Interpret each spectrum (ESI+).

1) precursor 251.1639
strong (>30%): 93.0700 [C7H9+] 99.0441 [C5H7O2+] 107.0855 [C8H11+] 109.0648 [C7H9O+] 123.0804 [C8H11O+] 125.0961 [C8H13O+] 135.0802 [C9H11O+] 175.1117 [C12H15O+ (C3H8O2 lost)] 233.1536 [C15H21O2+ (H2O lost)] 251.1633 [C15H23O3+ (precursor)]
Interpretation: Likely formula C15H22O3 ([M+H]+, ion C15H23O3+). Confidence 0.79. RT 255 s.

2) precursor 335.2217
strong (>30%): 335.2201 [C20H31O4+ (precursor)]
medium (5-30%): 85.0649 [C5H9O+] 99.0441 [C5H7O2+] 107.0854 [C8H11+] 109.0648 [C7H9O+] 119.0856 [C9H11+] 125.0958 [C8H13O+] 147.1167 [C11H15+] 149.0966 [C10H13O+] 317.2110 [C20H29O3+ (H2O lost)]
Interpretation: Ion formula C20H31O4+; adduct and structure open. Confidence 1.00. RT 256 s.

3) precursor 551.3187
strong (>30%): 551.3171 [C28H48NaO9+ (precursor)]
medium (5-30%): 251.1259 [C12H20NaO4+] 265.1404 [C13H22NaO4+] 291.1577 309.1680 [C15H26NaO5+] 335.1825 [C17H28NaO5+] 351.1798 [C19H27O6+] 393.2262 [C22H33O6+] 435.2335 493.2763 [C25H42NaO8+ (C3H6O lost)]
Interpretation: Likely formula C28H48O9 ([M+Na]+, ion C28H48NaO9+). Confidence 0.93. RT 257 s.

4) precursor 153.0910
strong (>30%): 79.0544 [C6H7+ (C3H6O2 lost)] 93.0699 [C7H9+ (C2H4O2 lost)] 107.0855 [C8H11+ (CH2O2 lost)] 111.0804 [C7H11O+ (C2H2O lost)] 125.0961 [C8H13O+ (CO lost)] 135.0804 [C9H11O+ (H2O lost)] 153.0910 [C9H13O2+ (precursor)]
medium (5-30%): 81.0701 [C6H9+ (C3H4O2 lost)] 91.0542 [C7H7+ (C2H6O2 lost)] 109.0648 [C7H9O+ (C2H4O lost)]
Interpretation: Ion formula C9H13O2+; adduct and structure open. Confidence 1.00. RT 258 s.

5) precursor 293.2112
strong (>30%): 93.0698 [C7H9+] 95.0855 [C7H11+] 99.0439 [C5H7O2+] 105.0699 [C8H9+] 107.0855 [C8H11+] 119.0858 [C9H11+] 147.1172 [C11H15+] 149.0960 [C10H13O+] 275.2006 [C18H27O2+ (H2O lost)] 293.2104 [C18H29O3+ (precursor)]
Interpretation: Ion formula C18H29O3+; adduct and structure open. Confidence 1.00. RT 259 s.

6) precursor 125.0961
strong (>30%): 125.0961 [C8H13O+ (precursor)]
medium (5-30%): 79.0544 [C6H7+ (C2H6O lost)] 81.0701 [C6H9+ (C2H4O lost)] 83.0493 [C5H7O+ (C3H6 lost)] 97.1012 [C7H13+ (CO lost)] 107.0855 [C8H11+ (H2O lost)]
weak (<5%): 83.0857 [C6H11+ (C2H2O lost)] 91.0543 [C7H7+ (CH6O lost)] 97.0649 [C6H9O+ (C2H4 lost)] 105.0698
Interpretation: Ion formula C8H13O+; adduct and structure open. Possibly formed in the source. Confidence 1.00. RT 259 s.

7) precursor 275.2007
strong (>30%): 99.0442 [C5H7O2+] 107.0857 [C8H11+] 119.0857 [C9H11+] 123.0806 [C8H11O+] 133.1011 [C10H13+] 135.0804 [C9H11O+] 147.1165 [C11H15+] 149.0963 [C10H13O+] 189.1275 [C13H17O+ (C5H10O lost)] 275.2007 [C18H27O2+ (precursor)]
Interpretation: Ion formula C18H27O2+; adduct and structure open. Confidence 1.00. RT 261 s.

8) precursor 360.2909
strong (>30%): 133.0648 [C9H9O+] 360.2898 [C23H38NO2+ (precursor)]
medium (5-30%): 105.0698 [C8H9+] 111.0805 [C7H11O+] 226.2166 [C14H28NO+]
weak (<5%): 91.0542 [C7H7+] 99.0805 [C6H11O+] 114.1277 [C7H16N+] 119.0855 [C9H11+] 169.0856
Interpretation: Ion formula C23H38NO2+; adduct and structure open. Confidence 0.99. RT 262 s.

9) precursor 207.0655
strong (>30%): 119.0492 [C8H7O+ (C3H4O3 lost)] 147.0439 [C9H7O2+ (C2H4O2 lost)] 164.0468 [C9H8O3+•] 179.0703 [C10H11O3+ (CO lost)] 207.0652 [C11H11O4+ (precursor)]
medium (5-30%): 91.0543 [C7H7+] 121.0649 [C8H9O+ (C3H2O3 lost)] 136.0518 [C8H8O2+•] 151.0753 [C9H11O2+ (C2O2 lost)] 192.0417 [C10H8O4+•]
Interpretation: Likely formula C11H10O4 ([M+H]+, ion C11H11O4+). Confidence 0.93. RT 262 s.

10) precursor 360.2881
strong (>30%): 133.0647 [C9H9O+] 360.2897 [C23H38NO2+ (precursor)]
medium (5-30%): 105.0698 [C8H9+] 119.0854 [C9H11+] 183.1742 [C12H23O+] 226.2165 [C14H28NO+]
weak (<5%): 85.1012 [C6H13+] 91.0542 [C7H7+] 113.0960 [C7H13O+] 228.2319 [C14H30NO+]
Interpretation: Ion formula C23H38NO2+; adduct and structure open. Class: Organooxygen compounds. Confidence 0.99. RT 268 s.

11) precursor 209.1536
strong (>30%): 95.0491 [C6H7O+] 151.1117 [C10H15O+ (C3H6O lost)]
medium (5-30%): 93.0699 [C7H9+] 99.0440 [C5H7O2+] 107.0854 [C8H11+] 121.0648 [C8H9O+ (C5H12O lost)] 149.0597 177.0550 191.1430 [C13H19O+ (H2O lost)] 209.1534 [C13H21O2+ (precursor)]
Interpretation: Ion formula C13H21O2+; adduct and structure open. Confidence 1.00. RT 269 s.

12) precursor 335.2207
strong (>30%): 335.2199 [C20H31O4+ (precursor)]
medium (5-30%): 93.0699 [C7H9+] 95.0854 [C7H11+] 109.0648 [C7H9O+] 119.0854 [C9H11+] 123.0805 [C8H11O+] 125.0959 [C8H13O+] 133.1010 [C10H13+] 151.1118 [C10H15O+] 317.2102 [C20H29O3+ (H2O lost)]
Interpretation: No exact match. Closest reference: FA 18:2;O3 ([M+H-2H2O]+ 293.2111), shifted by +42.0106 (+C2H2O). Ion formula C20H31O4+. The formula is firmer than the structure. RT 270 s.

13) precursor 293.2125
strong (>30%): 93.0699 [C7H9+] 95.0492 [C6H7O+] 95.0855 [C7H11+] 107.0854 [C8H11+] 127.1116 [C8H15O+] 149.0959 [C10H13O+] 151.1118 [C10H15O+] 275.2006 [C18H27O2+ (H2O lost)] 293.2111 [C18H29O3+ (precursor)]
medium (5-30%): 123.0802 [C8H11O+]
Interpretation: Ion formula C18H29O3+; adduct and structure open. Class: Fatty Acyls. Confidence 1.00. RT 271 s.

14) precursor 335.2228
strong (>30%): 335.2202 [C20H31O4+ (precursor)]
medium (5-30%): 81.0700 [C6H9+] 85.0648 [C5H9O+] 93.0702 [C7H9+] 95.0858 [C7H11+] 119.0855 [C9H11+] 121.1013 [C9H13+] 125.0963 [C8H13O+] 145.1012 [C11H13+] 317.2118 [C20H29O3+ (H2O lost)]
Interpretation: Ion formula C20H31O4+; adduct and structure open. Confidence 1.00. RT 272 s.

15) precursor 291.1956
strong (>30%): 81.0701 [C6H9+] 119.0854 [C9H11+] 145.1010 [C11H13+] 147.0804 [C10H11O+] 273.1849 [C18H25O2+ (H2O lost)] 291.1953 [C18H27O3+ (precursor)]
medium (5-30%): 79.0545 [C6H7+] 93.0700 [C7H9+] 107.0854 [C8H11+] 163.1118 [C11H15O+]
Interpretation: Ion formula C18H27O3+; adduct and structure open. Confidence 1.00. RT 275 s.

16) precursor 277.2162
strong (>30%): 81.0700 [C6H9+] 93.0699 [C7H9+] 95.0855 [C7H11+] 107.0855 [C8H11+] 121.1012 [C9H13+] 123.0804 [C8H11O+] 135.1168 [C10H15+] 149.1325 [C11H17+] 201.1637 [C15H21+ (C3H8O2 lost)] 277.2163 [C18H29O2+ (precursor)]
Interpretation: Ion formula C18H29O2+; adduct and structure open. Class: Prenol lipids. Confidence 1.00. RT 279 s.

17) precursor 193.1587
strong (>30%): 93.0699 [C7H9+] 105.0700 [C8H9+ (C5H12O lost)] 107.0856 [C8H11+ (C5H10O lost)] 119.0855 [C9H11+ (C4H10O lost)] 133.1011 [C10H13+ (C3H8O lost)] 135.1168 [C10H15+ (C3H6O lost)] 147.1168 [C11H15+ (C2H6O lost)] 161.0599 175.1481 [C13H19+ (H2O lost)] 193.1586 [C13H21O+ (precursor)]
Interpretation: Ion formula C13H21O+; adduct and structure open. Confidence 1.00. RT 284 s.

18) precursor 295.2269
strong (>30%): 81.0701 [C6H9+] 93.0700 [C7H9+] 95.0855 [C7H11+] 107.0854 [C8H11+] 119.0857 [C9H11+] 125.0962 [C8H13O+] 133.1012 [C10H13+] 137.0961 [C9H13O+] 277.2163 [C18H29O2+ (H2O lost)] 295.2267 [C18H31O3+ (precursor)]
Interpretation: Likely formula C18H30O3 ([M+H]+, ion C18H31O3+). Confidence 0.89. RT 286 s.

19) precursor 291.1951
strong (>30%): 145.1013 [C11H13+] 163.1117 [C11H15O+] 205.1224 [C13H17O2+ (C5H10O lost)] 233.1535 [C15H21O2+ (C3H6O lost)] 243.2512 273.1851 [C18H25O2+ (H2O lost)] 291.1953 [C18H27O3+ (precursor)]
medium (5-30%): 81.0701 [C6H9+] 93.0699 [C7H9+] 107.0858 [C8H11+]
Interpretation: Ion formula C18H27O3+; adduct and structure open. Confidence 0.99. RT 288 s.

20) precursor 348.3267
strong (>30%): 91.0542 [C7H7+] 119.0855 [C9H11+] 348.3261 [C23H42NO+ (precursor)]
medium (5-30%): 228.2323 [C14H30NO+] 256.2635 [C16H34NO+ (C7H8 lost)]
weak (<5%): 117.0699 238.2537 240.2684
Interpretation: Ion formula C23H42NO+; adduct and structure open. Class: Benzene and substituted derivatives. Confidence 0.99. RT 289 s.

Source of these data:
Study organism: Homo sapiens
Instrument: Q Exactive
Study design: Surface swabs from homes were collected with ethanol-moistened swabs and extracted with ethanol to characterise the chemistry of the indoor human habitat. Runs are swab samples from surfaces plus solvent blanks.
Setting: house
Material: surface swab
Extract: ethanol
Dataset: Homechem LCMS data
